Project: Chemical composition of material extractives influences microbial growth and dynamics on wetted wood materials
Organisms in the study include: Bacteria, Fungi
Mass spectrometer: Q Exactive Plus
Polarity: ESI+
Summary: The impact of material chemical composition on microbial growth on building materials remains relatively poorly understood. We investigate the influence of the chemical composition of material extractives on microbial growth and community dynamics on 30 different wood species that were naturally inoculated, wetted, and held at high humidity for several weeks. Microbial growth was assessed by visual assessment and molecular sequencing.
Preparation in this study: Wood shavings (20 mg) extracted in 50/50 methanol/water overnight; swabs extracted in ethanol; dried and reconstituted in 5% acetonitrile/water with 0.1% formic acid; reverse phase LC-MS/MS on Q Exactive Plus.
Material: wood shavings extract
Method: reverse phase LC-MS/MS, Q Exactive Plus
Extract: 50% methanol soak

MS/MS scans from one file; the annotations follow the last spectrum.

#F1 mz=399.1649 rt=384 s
69.033 <34> | 85.028 <153> C4H5O2+ | 97.029 <70> C5H5O2+ | 103.054 <88> C8H7+ | 109.028 <32> | 131.049 <999> C9H7O+ | 133.065 <25> | 148.052 <136> C9H8O2+• | 151.040 <64> C8H7O3+ | 153.018 <34> | 161.059 <67> C10H9O2+ | 163.075 <277> C10H11O2+ | 165.114 <22> | 167.070 <395> C9H11O3+ | 168.074 <47> | 275.094 <21> | 303.086 <47> C16H15O6+ (loss of C3H12O3) | 328.096 <20>
#F2 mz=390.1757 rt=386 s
85.028 <48> C4H5O2+ | 105.070 <88> C8H9+ | 115.055 <21> | 133.065 <280> C9H9O+ | 137.060 <52> C8H9O2+ | 140.047 <45> | 149.023 <211> C8H5O3+ | 155.070 <145> C8H11O3+ | 161.059 <999> C10H9O2+ | 162.063 <72> | 181.049 <73> C9H9O4+ | 193.086 <238> C11H13O3+ | 209.081 <47> C11H13O4+ | 227.090 <97> C11H15O5+ | 228.094 <25>
#F3 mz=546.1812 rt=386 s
81.033 <23> | 97.028 <77> C5H5O2+ | 127.039 <82> C6H7O3+ | 137.060 <37> | 153.018 <999> C7H5O4+ | 169.020 <23> | 171.029 <153> C7H7O5+ | 297.060 <119> C13H13O8+ | 456.512 <21> | 527.729 <21>
#F4 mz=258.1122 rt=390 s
80.077 <35> | 103.016 <34> | 105.033 <41> C7H5O+ | 131.049 <177> C9H7O+ | 137.059 <166> C8H9O2+ | 169.049 <73> | 243.089 <91> C14H13NO3+• | 258.112 <999> precursor
#F5 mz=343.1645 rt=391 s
63.924 <24> | 69.033 <34> | 75.026 <121> | 98.984 <28> | 101.023 <28> | 105.034 <106> C7H5O+ | 145.028 <46> C9H5O2+ | 145.064 <29> | 153.017 <56> C7H5O4+ | 163.038 <35> | 163.075 <138> C10H11O2+ | 177.054 <801> C10H9O3+ | 181.049 <484> C9H9O4+ | 183.972 <24> | 238.821 <30> | 248.128 <999> C14H18NO3+ (loss of C5H5NO) | 327.075 <31> | 343.168 <30> precursor

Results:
F1 (399.1649): Ion formula C19H27O9+; adduct and structure open.
F2 (390.1757): Likely formula C17H24O9 ([M+NH4]+, ion C17H28NO9+).
Possible structures for C17H24O9 [M+NH4]+ (probability): Syringin, COc1cc(C=CCO)cc(OC)c1OC1OC(CO)C(O)C(O)C1O 14%; other 86%
F3 (546.1812): Likely formula C23H28O14 ([M+NH4]+, ion C23H32NO14+).
Possible structures for C23H28O14 [M+NH4]+ (probability): Debenzoylgalloylpaeoniflorin, CC12CC3(O)OC(O1)C1(CO)C3CC21OC1OC(COC(=O)c2cc(O)c(O)c(O)c2)C(O)C(O)C1O 19%; COc1cc(C(O)C(CO)OC2OC(COC(=O)c3cc(O)c(O)c(O)c3)C(O)C(O)C2O)ccc1O 13%; COc1ccc(C(O)C(O)CO)cc1OC1OC(COC(=O)c2cc(O)c(O)c(O)c2)C(O)C(O)C1O 6%; CC12CC(O)C3CC1(OC1OC(COC(=O)c4cc(O)c(O)c(O)c4)C(O)C(O)C1O)C3(CO)C(=O)O2 5%; COc1cc(C(O)C(O)CO)ccc1OC1OC(COC(=O)c2cc(O)c(O)c(O)c2)C(O)C(O)C1O (in silico) 4%; other 53%
F4 (258.1122): Likely formula C15H15NO3 ([M+H]+, ion C15H16NO3+).
Possible structures for C15H15NO3 [M+H]+ (probability): N-[(4-hydroxy-3-methoxyphenyl)methyl]benzamide, COc1cc(CNC(=O)c2ccccc2)ccc1O 48%; N-[2-(3,4-dihydroxyphenyl)ethyl]benzamide, O=C(NCCc1ccc(O)c(O)c1)c1ccccc1 (in silico) 4%; other 48%
F5 (343.1645): Likely formula C19H22N2O4 ([M+H]+, ion C19H23N2O4+).
